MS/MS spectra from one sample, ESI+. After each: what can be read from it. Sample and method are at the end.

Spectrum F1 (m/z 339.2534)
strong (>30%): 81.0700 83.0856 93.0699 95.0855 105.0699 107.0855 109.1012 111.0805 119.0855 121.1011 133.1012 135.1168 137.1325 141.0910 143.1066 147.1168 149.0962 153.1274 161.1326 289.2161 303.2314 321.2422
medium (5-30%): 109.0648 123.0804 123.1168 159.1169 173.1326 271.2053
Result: Level 3: related to FA 20:3, with +O2 (+31.9898 Da). Formula C20H34O4, [M+H]+. Treat the relationship as a lead only. tR 620 s.
Assigned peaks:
321.2422 = C20H33O3+ (loss of H2O)
173.1326 = C13H17+
161.1326 = C12H17+
159.1169 = C12H15+
153.1274 = C10H17O+
149.0962 = C10H13O+
147.1168 = C11H15+
143.1066 = C8H15O2+
141.0910 = C8H13O2+
137.1325 = C10H17+
135.1168 = C10H15+
133.1012 = C10H13+
123.1168 = C9H15+
123.0804 = C8H11O+
121.1011 = C9H13+
119.0855 = C9H11+
111.0805 = C7H11O+
109.1012 = C8H13+
107.0855 = C8H11+
105.0699 = C8H9+
95.0855 = C7H11+
93.0699 = C7H9+
83.0856 = C6H11+
81.0700 = C6H9+

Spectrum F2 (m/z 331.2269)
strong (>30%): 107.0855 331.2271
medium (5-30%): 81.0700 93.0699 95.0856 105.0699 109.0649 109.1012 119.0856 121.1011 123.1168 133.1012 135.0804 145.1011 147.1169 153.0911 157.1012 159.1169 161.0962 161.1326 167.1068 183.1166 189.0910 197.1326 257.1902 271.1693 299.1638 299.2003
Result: The ion is C21H31O3+. tR 621 s.
Assigned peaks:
331.2271 = C21H31O3+ (precursor)
299.2003 = C20H27O2+ (loss of CH4O)
271.1693 = C18H23O2+ (loss of C3H8O)
257.1902 = C18H25O+ (loss of C3H6O2)
197.1326 = C15H17+
189.0910 = C12H13O2+
183.1166 = C14H15+
167.1068 = C10H15O2+
161.1326 = C12H17+
161.0962 = C11H13O+
159.1169 = C12H15+
157.1012 = C12H13+
153.0911 = C9H13O2+
147.1169 = C11H15+
135.0804 = C9H11O+
133.1012 = C10H13+
123.1168 = C9H15+
121.1011 = C9H13+
119.0856 = C9H11+
109.1012 = C8H13+
109.0649 = C7H9O+
107.0855 = C8H11+
105.0699 = C8H9+
95.0856 = C7H11+
93.0699 = C7H9+
81.0700 = C6H9+

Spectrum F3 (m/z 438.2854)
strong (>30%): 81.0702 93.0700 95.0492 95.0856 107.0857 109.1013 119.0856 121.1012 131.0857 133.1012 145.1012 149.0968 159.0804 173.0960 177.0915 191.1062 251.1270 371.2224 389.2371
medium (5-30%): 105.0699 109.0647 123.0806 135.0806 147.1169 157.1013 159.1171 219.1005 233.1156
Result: Likely formula C24H36O6 ([M+NH4]+, ion C24H40NO6+). tR 614 s.
Assigned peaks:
371.2224 = C23H31O4+ (loss of CH9NO2)
251.1270 = C14H19O4+
191.1062 = C12H15O2+
177.0915 = C11H13O2+
173.0960 = C12H13O+
159.1171 = C12H15+
159.0804 = C11H11O+
157.1013 = C12H13+
149.0968 = C10H13O+
147.1169 = C11H15+
135.0806 = C9H11O+
133.1012 = C10H13+
131.0857 = C10H11+
123.0806 = C8H11O+
121.1012 = C9H13+
119.0856 = C9H11+
109.1013 = C8H13+
109.0647 = C7H9O+
107.0857 = C8H11+
105.0699 = C8H9+
95.0856 = C7H11+
95.0492 = C6H7O+
93.0700 = C7H9+
81.0702 = C6H9+

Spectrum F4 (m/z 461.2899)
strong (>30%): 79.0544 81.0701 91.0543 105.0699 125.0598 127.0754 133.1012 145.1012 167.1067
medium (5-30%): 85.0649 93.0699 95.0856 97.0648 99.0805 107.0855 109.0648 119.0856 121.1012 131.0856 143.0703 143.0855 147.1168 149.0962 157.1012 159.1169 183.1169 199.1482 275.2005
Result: The ion is C27H41O6+. tR 622 s.
Assigned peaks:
275.2005 = C18H27O2+
199.1482 = C15H19+
183.1169 = C14H15+
167.1067 = C10H15O2+
159.1169 = C12H15+
157.1012 = C12H13+
149.0962 = C10H13O+
147.1168 = C11H15+
143.0855 = C11H11+
143.0703 = C7H11O3+
133.1012 = C10H13+
131.0856 = C10H11+
127.0754 = C7H11O2+
125.0598 = C7H9O2+
121.1012 = C9H13+
119.0856 = C9H11+
109.0648 = C7H9O+
107.0855 = C8H11+
105.0699 = C8H9+
99.0805 = C6H11O+
97.0648 = C6H9O+
95.0856 = C7H11+
93.0699 = C7H9+
91.0543 = C7H7+
85.0649 = C5H9O+
81.0701 = C6H9+
79.0544 = C6H7+

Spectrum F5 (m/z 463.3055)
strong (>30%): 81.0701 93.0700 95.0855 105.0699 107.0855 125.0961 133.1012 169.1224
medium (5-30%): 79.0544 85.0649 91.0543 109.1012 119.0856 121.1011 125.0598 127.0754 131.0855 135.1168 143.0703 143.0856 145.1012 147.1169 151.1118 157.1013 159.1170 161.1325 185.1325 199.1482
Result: The ion is C27H43O6+. tR 611 s.
Assigned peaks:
199.1482 = C15H19+
185.1325 = C14H17+
169.1224 = C10H17O2+
161.1325 = C12H17+
159.1170 = C12H15+
157.1013 = C12H13+
151.1118 = C10H15O+
147.1169 = C11H15+
143.0856 = C11H11+
143.0703 = C7H11O3+
135.1168 = C10H15+
133.1012 = C10H13+
131.0855 = C10H11+
127.0754 = C7H11O2+
125.0961 = C8H13O+
125.0598 = C7H9O2+
121.1011 = C9H13+
119.0856 = C9H11+
109.1012 = C8H13+
107.0855 = C8H11+
105.0699 = C8H9+
95.0855 = C7H11+
93.0700 = C7H9+
91.0543 = C7H7+
85.0649 = C5H9O+
81.0701 = C6H9+
79.0544 = C6H7+

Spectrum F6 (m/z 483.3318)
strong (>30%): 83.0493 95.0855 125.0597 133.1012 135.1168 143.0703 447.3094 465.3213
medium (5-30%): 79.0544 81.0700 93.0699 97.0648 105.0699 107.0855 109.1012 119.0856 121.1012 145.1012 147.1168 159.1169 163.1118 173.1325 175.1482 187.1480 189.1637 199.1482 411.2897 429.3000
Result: The ion is C27H47O7+. tR 610 s.
Assigned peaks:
465.3213 = C27H45O6+ (loss of H2O)
447.3094 = C27H43O5+ (loss of 2 H2O)
429.3000 = C27H41O4+ (loss of 3 H2O)
411.2897 = C27H39O3+ (loss of H8O4)
199.1482 = C15H19+
189.1637 = C14H21+
187.1480 = C14H19+
175.1482 = C13H19+
173.1325 = C13H17+
163.1118 = C11H15O+
159.1169 = C12H15+
147.1168 = C11H15+
143.0703 = C7H11O3+
135.1168 = C10H15+
133.1012 = C10H13+
125.0597 = C7H9O2+
121.1012 = C9H13+
119.0856 = C9H11+
109.1012 = C8H13+
107.0855 = C8H11+
105.0699 = C8H9+
97.0648 = C6H9O+
95.0855 = C7H11+
93.0699 = C7H9+
83.0493 = C5H7O+
81.0700 = C6H9+
79.0544 = C6H7+

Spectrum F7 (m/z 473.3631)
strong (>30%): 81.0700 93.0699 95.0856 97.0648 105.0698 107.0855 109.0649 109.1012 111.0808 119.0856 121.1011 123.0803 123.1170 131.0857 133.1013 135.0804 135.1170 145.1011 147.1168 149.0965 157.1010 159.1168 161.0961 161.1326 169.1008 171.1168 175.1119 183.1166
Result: The ion is C30H49O4+. tR 617 s.
Assigned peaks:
183.1166 = C14H15+
175.1119 = C12H15O+
171.1168 = C13H15+
169.1008 = C13H13+
161.1326 = C12H17+
161.0961 = C11H13O+
159.1168 = C12H15+
157.1010 = C12H13+
149.0965 = C10H13O+
147.1168 = C11H15+
135.1170 = C10H15+
135.0804 = C9H11O+
133.1013 = C10H13+
131.0857 = C10H11+
123.1170 = C9H15+
123.0803 = C8H11O+
121.1011 = C9H13+
119.0856 = C9H11+
111.0808 = C7H11O+
109.1012 = C8H13+
109.0649 = C7H9O+
107.0855 = C8H11+
105.0698 = C8H9+
97.0648 = C6H9O+
95.0856 = C7H11+
93.0699 = C7H9+
81.0700 = C6H9+

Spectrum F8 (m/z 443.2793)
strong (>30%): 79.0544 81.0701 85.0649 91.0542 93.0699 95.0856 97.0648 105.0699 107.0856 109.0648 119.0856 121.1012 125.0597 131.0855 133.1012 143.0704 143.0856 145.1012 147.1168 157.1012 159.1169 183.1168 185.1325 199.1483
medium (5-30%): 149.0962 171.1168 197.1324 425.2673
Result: The ion is C27H39O5+. tR 622 s.
Assigned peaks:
425.2673 = C27H37O4+ (loss of H2O)
199.1483 = C15H19+
197.1324 = C15H17+
185.1325 = C14H17+
183.1168 = C14H15+
171.1168 = C13H15+
159.1169 = C12H15+
157.1012 = C12H13+
149.0962 = C10H13O+
147.1168 = C11H15+
143.0856 = C11H11+
143.0704 = C7H11O3+
133.1012 = C10H13+
131.0855 = C10H11+
125.0597 = C7H9O2+
121.1012 = C9H13+
119.0856 = C9H11+
109.0648 = C7H9O+
107.0856 = C8H11+
105.0699 = C8H9+
97.0648 = C6H9O+
95.0856 = C7H11+
93.0699 = C7H9+
91.0542 = C7H7+
85.0649 = C5H9O+
81.0701 = C6H9+
79.0544 = C6H7+

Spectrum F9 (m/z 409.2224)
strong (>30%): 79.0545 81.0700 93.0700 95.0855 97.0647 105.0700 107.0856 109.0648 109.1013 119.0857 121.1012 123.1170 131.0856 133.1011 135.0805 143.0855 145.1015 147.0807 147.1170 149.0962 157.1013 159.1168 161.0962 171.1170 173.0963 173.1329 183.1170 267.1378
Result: Likely formula C22H32O7 ([M+H]+, ion C22H33O7+). tR 604 s.
Assigned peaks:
183.1170 = C14H15+
173.1329 = C13H17+
173.0963 = C12H13O+
171.1170 = C13H15+
161.0962 = C11H13O+
159.1168 = C12H15+
157.1013 = C12H13+
149.0962 = C10H13O+
147.1170 = C11H15+
147.0807 = C10H11O+
143.0855 = C11H11+
135.0805 = C9H11O+
133.1011 = C10H13+
131.0856 = C10H11+
123.1170 = C9H15+
121.1012 = C9H13+
119.0857 = C9H11+
109.1013 = C8H13+
109.0648 = C7H9O+
107.0856 = C8H11+
105.0700 = C8H9+
97.0647 = C6H9O+
95.0855 = C7H11+
93.0700 = C7H9+
81.0700 = C6H9+
79.0545 = C6H7+

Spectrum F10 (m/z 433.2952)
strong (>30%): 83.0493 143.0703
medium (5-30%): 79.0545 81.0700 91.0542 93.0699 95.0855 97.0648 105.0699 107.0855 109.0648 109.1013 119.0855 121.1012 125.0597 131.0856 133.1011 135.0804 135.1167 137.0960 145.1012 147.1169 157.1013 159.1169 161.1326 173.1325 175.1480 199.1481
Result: The ion is C26H41O5+. tR 607 s.
Assigned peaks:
199.1481 = C15H19+
175.1480 = C13H19+
173.1325 = C13H17+
161.1326 = C12H17+
159.1169 = C12H15+
157.1013 = C12H13+
147.1169 = C11H15+
143.0703 = C7H11O3+
137.0960 = C9H13O+
135.1167 = C10H15+
135.0804 = C9H11O+
133.1011 = C10H13+
131.0856 = C10H11+
125.0597 = C7H9O2+
121.1012 = C9H13+
119.0855 = C9H11+
109.1013 = C8H13+
109.0648 = C7H9O+
107.0855 = C8H11+
105.0699 = C8H9+
97.0648 = C6H9O+
95.0855 = C7H11+
93.0699 = C7H9+
91.0542 = C7H7+
83.0493 = C5H7O+
81.0700 = C6H9+
79.0545 = C6H7+

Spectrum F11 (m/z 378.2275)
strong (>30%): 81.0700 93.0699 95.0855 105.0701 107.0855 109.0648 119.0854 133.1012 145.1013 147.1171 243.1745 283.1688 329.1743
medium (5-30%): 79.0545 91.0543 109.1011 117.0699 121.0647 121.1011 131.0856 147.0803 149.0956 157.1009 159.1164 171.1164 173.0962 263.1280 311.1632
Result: Likely formula C21H28O5 ([M+NH4]+, ion C21H32NO5+). tR 607 s.
Assigned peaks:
329.1743 = C20H25O4+ (loss of CH7NO)
311.1632 = C20H23O3+ (loss of CH9NO2)
283.1688 = C19H23O2+ (loss of C2H9NO3)
263.1280 = C15H19O4+
243.1745 = C17H23O+
173.0962 = C12H13O+
171.1164 = C13H15+
159.1164 = C12H15+
157.1009 = C12H13+
149.0956 = C10H13O+
147.1171 = C11H15+
147.0803 = C10H11O+
133.1012 = C10H13+
131.0856 = C10H11+
121.1011 = C9H13+
121.0647 = C8H9O+
119.0854 = C9H11+
117.0699 = C9H9+
109.1011 = C8H13+
109.0648 = C7H9O+
107.0855 = C8H11+
105.0701 = C8H9+
95.0855 = C7H11+
93.0699 = C7H9+
91.0543 = C7H7+
81.0700 = C6H9+
79.0545 = C6H7+

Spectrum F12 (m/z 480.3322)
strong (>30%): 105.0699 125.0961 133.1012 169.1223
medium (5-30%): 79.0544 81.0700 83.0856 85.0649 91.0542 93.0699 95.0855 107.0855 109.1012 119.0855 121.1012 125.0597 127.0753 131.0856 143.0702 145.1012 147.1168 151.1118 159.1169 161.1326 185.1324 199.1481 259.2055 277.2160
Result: The ion is C27H46NO6+. tR 610 s.
Assigned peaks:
277.2160 = C18H29O2+
259.2055 = C18H27O+
199.1481 = C15H19+
185.1324 = C14H17+
169.1223 = C10H17O2+
161.1326 = C12H17+
159.1169 = C12H15+
151.1118 = C10H15O+
147.1168 = C11H15+
143.0702 = C7H11O3+
133.1012 = C10H13+
131.0856 = C10H11+
127.0753 = C7H11O2+
125.0961 = C8H13O+
125.0597 = C7H9O2+
121.1012 = C9H13+
119.0855 = C9H11+
109.1012 = C8H13+
107.0855 = C8H11+
105.0699 = C8H9+
95.0855 = C7H11+
93.0699 = C7H9+
91.0542 = C7H7+
85.0649 = C5H9O+
83.0856 = C6H11+
81.0700 = C6H9+
79.0544 = C6H7+

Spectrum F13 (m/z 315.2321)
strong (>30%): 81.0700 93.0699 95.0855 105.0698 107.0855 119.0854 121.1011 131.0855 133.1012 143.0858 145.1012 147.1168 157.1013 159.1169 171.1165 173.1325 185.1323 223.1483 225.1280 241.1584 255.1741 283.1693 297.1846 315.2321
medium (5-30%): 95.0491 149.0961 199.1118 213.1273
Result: The ion is C21H31O2+. tR 620 s.
Assigned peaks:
315.2321 = C21H31O2+ (precursor)
255.1741 = C18H23O+ (loss of C3H8O)
241.1584 = C17H21O+ (loss of C4H10O)
213.1273 = C15H17O+
199.1118 = C14H15O+
185.1323 = C14H17+
173.1325 = C13H17+
171.1165 = C13H15+
159.1169 = C12H15+
157.1013 = C12H13+
149.0961 = C10H13O+
147.1168 = C11H15+
143.0858 = C11H11+
133.1012 = C10H13+
131.0855 = C10H11+
121.1011 = C9H13+
119.0854 = C9H11+
107.0855 = C8H11+
105.0698 = C8H9+
95.0855 = C7H11+
95.0491 = C6H7O+
93.0699 = C7H9+
81.0700 = C6H9+

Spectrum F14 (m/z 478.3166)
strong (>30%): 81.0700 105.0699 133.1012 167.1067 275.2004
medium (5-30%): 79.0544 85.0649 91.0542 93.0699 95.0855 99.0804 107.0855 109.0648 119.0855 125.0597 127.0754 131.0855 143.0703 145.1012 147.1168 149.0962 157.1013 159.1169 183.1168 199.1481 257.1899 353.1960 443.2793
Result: The ion is C27H44NO6+. tR 622 s.
Assigned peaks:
443.2793 = C27H39O5+ (loss of H2O + NH3)
353.1960 = C19H29O6+
275.2004 = C18H27O2+
257.1899 = C18H25O+
199.1481 = C15H19+
183.1168 = C14H15+
167.1067 = C10H15O2+
159.1169 = C12H15+
157.1013 = C12H13+
149.0962 = C10H13O+
147.1168 = C11H15+
143.0703 = C7H11O3+
133.1012 = C10H13+
131.0855 = C10H11+
127.0754 = C7H11O2+
125.0597 = C7H9O2+
119.0855 = C9H11+
109.0648 = C7H9O+
107.0855 = C8H11+
105.0699 = C8H9+
99.0804 = C6H11O+
95.0855 = C7H11+
93.0699 = C7H9+
91.0542 = C7H7+
85.0649 = C5H9O+
81.0700 = C6H9+
79.0544 = C6H7+

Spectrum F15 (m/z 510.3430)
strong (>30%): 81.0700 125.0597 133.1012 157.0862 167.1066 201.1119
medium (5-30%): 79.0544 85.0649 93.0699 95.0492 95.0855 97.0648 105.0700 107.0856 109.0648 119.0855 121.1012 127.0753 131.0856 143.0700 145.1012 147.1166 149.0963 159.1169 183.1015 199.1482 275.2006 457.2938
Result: Likely formula C28H44O7 ([M+NH4]+, ion C28H48NO7+). tR 607 s.
Assigned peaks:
457.2938 = C28H41O5+ (loss of 2 H2O + NH3)
275.2006 = C18H27O2+
201.1119 = C10H17O4+
199.1482 = C15H19+
183.1015 = C10H15O3+
167.1066 = C10H15O2+
159.1169 = C12H15+
157.0862 = C8H13O3+
149.0963 = C10H13O+
147.1166 = C11H15+
143.0700 = C7H11O3+
133.1012 = C10H13+
131.0856 = C10H11+
127.0753 = C7H11O2+
125.0597 = C7H9O2+
121.1012 = C9H13+
119.0855 = C9H11+
109.0648 = C7H9O+
107.0856 = C8H11+
105.0700 = C8H9+
97.0648 = C6H9O+
95.0855 = C7H11+
95.0492 = C6H7O+
93.0699 = C7H9+
85.0649 = C5H9O+
81.0700 = C6H9+
79.0544 = C6H7+

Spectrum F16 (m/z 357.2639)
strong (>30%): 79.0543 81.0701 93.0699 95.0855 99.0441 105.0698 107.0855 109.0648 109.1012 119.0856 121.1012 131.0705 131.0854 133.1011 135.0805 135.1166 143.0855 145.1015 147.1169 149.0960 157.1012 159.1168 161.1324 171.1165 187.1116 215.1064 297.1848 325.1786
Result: Likely formula C20H36O5 ([M+H]+, ion C20H37O5+). tR 621 s.
Assigned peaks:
187.1116 = C13H15O+
171.1165 = C13H15+
161.1324 = C12H17+
159.1168 = C12H15+
157.1012 = C12H13+
149.0960 = C10H13O+
147.1169 = C11H15+
143.0855 = C11H11+
135.1166 = C10H15+
135.0805 = C9H11O+
133.1011 = C10H13+
131.0854 = C10H11+
131.0705 = C6H11O3+
121.1012 = C9H13+
119.0856 = C9H11+
109.1012 = C8H13+
109.0648 = C7H9O+
107.0855 = C8H11+
105.0698 = C8H9+
99.0441 = C5H7O2+
95.0855 = C7H11+
93.0699 = C7H9+
81.0701 = C6H9+
79.0543 = C6H7+

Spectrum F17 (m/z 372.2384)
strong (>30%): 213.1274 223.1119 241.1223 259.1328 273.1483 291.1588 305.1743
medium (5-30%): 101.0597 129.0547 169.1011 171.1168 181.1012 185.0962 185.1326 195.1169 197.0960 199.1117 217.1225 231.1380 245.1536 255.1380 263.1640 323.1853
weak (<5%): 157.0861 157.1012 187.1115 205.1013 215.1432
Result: Likely formula C19H30O6 ([M+NH4]+, ion C19H34NO6+). tR 607 s.
Assigned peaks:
323.1853 = C18H27O5+ (loss of CH7NO)
305.1743 = C18H25O4+ (loss of CH9NO2)
291.1588 = C17H23O4+ (loss of C2H11NO2)
273.1483 = C17H21O3+ (loss of C2H13NO3)
263.1640 = C16H23O3+
259.1328 = C16H19O3+
255.1380 = C17H19O2+
245.1536 = C16H21O2+
241.1223 = C16H17O2+
199.1117 = C14H15O+
197.0960 = C14H13O+
195.1169 = C15H15+
185.1326 = C14H17+
185.0962 = C13H13O+
181.1012 = C14H13+
171.1168 = C13H15+
169.1011 = C13H13+
157.1012 = C12H13+
129.0547 = C6H9O3+
101.0597 = C5H9O2+

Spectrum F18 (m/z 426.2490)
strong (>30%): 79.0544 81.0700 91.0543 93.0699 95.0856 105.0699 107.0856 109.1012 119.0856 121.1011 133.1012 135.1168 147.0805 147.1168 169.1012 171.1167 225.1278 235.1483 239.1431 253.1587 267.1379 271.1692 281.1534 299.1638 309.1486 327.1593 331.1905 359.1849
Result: Likely formula C22H32O7 ([M+NH4]+, ion C22H36NO7+). tR 603 s.
Assigned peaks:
359.1849 = C21H27O5+ (loss of CH9NO2)
331.1905 = C20H27O4+ (loss of C2H9NO3)
327.1593 = C20H23O4+ (loss of C2H13NO3)
309.1486 = C20H21O3+
299.1638 = C19H23O3+
281.1534 = C19H21O2+
225.1278 = C16H17O+
171.1167 = C13H15+
169.1012 = C13H13+
147.1168 = C11H15+
147.0805 = C10H11O+
135.1168 = C10H15+
133.1012 = C10H13+
121.1011 = C9H13+
119.0856 = C9H11+
109.1012 = C8H13+
107.0856 = C8H11+
105.0699 = C8H9+
95.0856 = C7H11+
93.0699 = C7H9+
91.0543 = C7H7+
81.0700 = C6H9+
79.0544 = C6H7+

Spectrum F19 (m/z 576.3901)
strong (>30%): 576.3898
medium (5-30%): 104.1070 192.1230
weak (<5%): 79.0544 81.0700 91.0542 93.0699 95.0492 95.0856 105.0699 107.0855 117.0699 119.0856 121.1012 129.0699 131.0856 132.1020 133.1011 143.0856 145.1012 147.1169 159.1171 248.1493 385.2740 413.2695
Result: The ion is C33H54NO7+. tR 613 s.
Assigned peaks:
576.3898 = C33H54NO7+ (precursor)
413.2695 = C26H37O4+
385.2740 = C25H37O3+
248.1493 = C11H22NO5+
192.1230 = C8H18NO4+
159.1171 = C12H15+
143.0856 = C11H11+
133.1011 = C10H13+
132.1020 = C6H14NO2+
131.0856 = C10H11+
129.0699 = C10H9+
121.1012 = C9H13+
119.0856 = C9H11+
117.0699 = C9H9+
107.0855 = C8H11+
105.0699 = C8H9+
104.1070 = C5H14NO+
95.0856 = C7H11+
95.0492 = C6H7O+
93.0699 = C7H9+
91.0542 = C7H7+
81.0700 = C6H9+
79.0544 = C6H7+

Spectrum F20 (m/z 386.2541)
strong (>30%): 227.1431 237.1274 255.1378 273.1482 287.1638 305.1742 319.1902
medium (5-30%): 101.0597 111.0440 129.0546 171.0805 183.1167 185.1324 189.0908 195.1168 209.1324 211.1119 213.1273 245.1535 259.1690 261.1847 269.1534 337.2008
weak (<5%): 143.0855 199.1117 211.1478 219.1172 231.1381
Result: Likely formula C20H32O6 ([M+NH4]+, ion C20H36NO6+). tR 620 s.
Assigned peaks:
337.2008 = C19H29O5+ (loss of CH7NO)
319.1902 = C19H27O4+ (loss of CH9NO2)
305.1742 = C18H25O4+ (loss of C2H11NO2)
287.1638 = C18H23O3+ (loss of C2H13NO3)
273.1482 = C17H21O3+
269.1534 = C18H21O2+
261.1847 = C17H25O2+
259.1690 = C17H23O2+
255.1378 = C17H19O2+
211.1478 = C16H19+
211.1119 = C15H15O+
209.1324 = C16H17+
199.1117 = C14H15O+
195.1168 = C15H15+
189.0908 = C12H13O2+
185.1324 = C14H17+
183.1167 = C14H15+
171.0805 = C12H11O+
143.0855 = C11H11+
129.0546 = C6H9O3+
111.0440 = C6H7O2+
101.0597 = C5H9O2+

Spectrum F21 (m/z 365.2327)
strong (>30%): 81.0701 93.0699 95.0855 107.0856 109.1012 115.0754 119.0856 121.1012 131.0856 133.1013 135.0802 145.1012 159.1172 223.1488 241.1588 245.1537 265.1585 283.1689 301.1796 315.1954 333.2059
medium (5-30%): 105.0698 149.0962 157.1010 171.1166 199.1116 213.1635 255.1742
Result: The ion is C21H33O5+. tR 608 s.
Assigned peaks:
333.2059 = C20H29O4+ (loss of CH4O)
315.1954 = C20H27O3+ (loss of CH6O2)
301.1796 = C19H25O3+ (loss of C2H8O2)
283.1689 = C19H23O2+ (loss of C2H10O3)
265.1585 = C19H21O+
255.1742 = C18H23O+
245.1537 = C16H21O2+
213.1635 = C16H21+
199.1116 = C14H15O+
171.1166 = C13H15+
159.1172 = C12H15+
157.1010 = C12H13+
149.0962 = C10H13O+
135.0802 = C9H11O+
133.1013 = C10H13+
131.0856 = C10H11+
121.1012 = C9H13+
119.0856 = C9H11+
115.0754 = C6H11O2+
109.1012 = C8H13+
107.0856 = C8H11+
105.0698 = C8H9+
95.0855 = C7H11+
93.0699 = C7H9+
81.0701 = C6H9+

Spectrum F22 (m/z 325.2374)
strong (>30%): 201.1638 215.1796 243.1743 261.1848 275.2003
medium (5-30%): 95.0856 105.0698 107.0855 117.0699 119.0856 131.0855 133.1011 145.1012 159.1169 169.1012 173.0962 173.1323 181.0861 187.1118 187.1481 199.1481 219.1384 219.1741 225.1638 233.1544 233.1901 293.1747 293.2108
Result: The ion is C19H33O4+. tR 616 s.
Assigned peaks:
293.2108 = C18H29O3+ (loss of CH4O)
275.2003 = C18H27O2+ (loss of CH6O2)
261.1848 = C17H25O2+ (loss of C2H8O2)
243.1743 = C17H23O+ (loss of C2H10O3)
233.1901 = C16H25O+ (loss of C3H8O3)
225.1638 = C17H21+
219.1741 = C15H23O+
215.1796 = C16H23+
181.0861 = C10H13O3+
173.1323 = C13H17+
173.0962 = C12H13O+
169.1012 = C13H13+
159.1169 = C12H15+
133.1011 = C10H13+
131.0855 = C10H11+
119.0856 = C9H11+
117.0699 = C9H9+
107.0855 = C8H11+
105.0698 = C8H9+
95.0856 = C7H11+

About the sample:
Source given for the study: environmental samples
Instrument: Q Exactive
Sample: extract: solid phase extraction (PPL), methanol; method: C18 reverse phase, Q Exactive, positive ESI; material: dissolved organic matter from seawater (PPL extract)
Dataset: Lab ETNP 2017 and 2018
Repository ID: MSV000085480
